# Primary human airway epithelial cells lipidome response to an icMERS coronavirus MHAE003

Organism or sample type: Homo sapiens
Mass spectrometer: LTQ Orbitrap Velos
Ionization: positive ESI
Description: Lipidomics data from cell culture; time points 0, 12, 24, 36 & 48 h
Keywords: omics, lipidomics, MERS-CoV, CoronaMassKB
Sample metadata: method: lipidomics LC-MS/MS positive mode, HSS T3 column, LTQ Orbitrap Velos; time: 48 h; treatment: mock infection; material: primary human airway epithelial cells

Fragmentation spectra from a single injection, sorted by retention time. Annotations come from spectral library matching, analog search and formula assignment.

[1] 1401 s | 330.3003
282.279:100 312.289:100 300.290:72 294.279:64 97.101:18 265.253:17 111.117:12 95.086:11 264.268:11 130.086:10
Likely formula C19H39NO3 ([M+H]+, ion C19H40NO3+). (p = 0.87)

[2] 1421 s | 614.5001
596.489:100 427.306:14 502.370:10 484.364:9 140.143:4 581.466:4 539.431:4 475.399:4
Level 4: C35H67NO7 | [M+H]+.

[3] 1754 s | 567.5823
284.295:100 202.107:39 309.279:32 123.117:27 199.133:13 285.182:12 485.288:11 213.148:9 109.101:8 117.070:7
Ion formula C36H75N2O2+; adduct and structure open. (p = 0.94)

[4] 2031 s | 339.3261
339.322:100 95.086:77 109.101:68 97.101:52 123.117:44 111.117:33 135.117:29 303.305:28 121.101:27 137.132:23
Tentative: FA 22:1 (C22H42O2, [M+H]+).

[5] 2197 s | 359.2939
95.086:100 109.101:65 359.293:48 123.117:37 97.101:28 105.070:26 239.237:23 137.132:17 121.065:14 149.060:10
Ion formula C24H39O2+; adduct and structure open. (p = 0.99)

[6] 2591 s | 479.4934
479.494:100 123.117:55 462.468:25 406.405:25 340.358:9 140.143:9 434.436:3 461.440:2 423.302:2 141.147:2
Likely formula C31H62N2O ([M+H]+, ion C31H63N2O+). (p = 0.98).
Possible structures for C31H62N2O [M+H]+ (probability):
22% CCCCCCCCCCCCCCCCCCCCCC(=O)NC1CC(C)(C)NC(C)(C)C1 (in silico)
78% none of these

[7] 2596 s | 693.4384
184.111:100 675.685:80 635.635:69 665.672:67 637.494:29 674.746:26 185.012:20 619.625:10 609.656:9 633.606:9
Not annotated.

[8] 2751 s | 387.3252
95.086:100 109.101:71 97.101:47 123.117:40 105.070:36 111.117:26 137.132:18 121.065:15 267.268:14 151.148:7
Ion formula C26H43O2+; adduct and structure open. (p = 0.99).
Possible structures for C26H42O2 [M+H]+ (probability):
39% 2-phenylethenyl octadecanoate, CCCCCCCCCCCCCCCCCC(=O)OC=Cc1ccccc1
13% 1-Phenyl-1,3-eicosanedione, CCCCCCCCCCCCCCCCCC(=O)CC(=O)c1ccccc1
7% (4-ethenylphenyl) octadecanoate, C=Cc1ccc(OC(=O)CCCCCCCCCCCCCCCCC)cc1
41% none of these
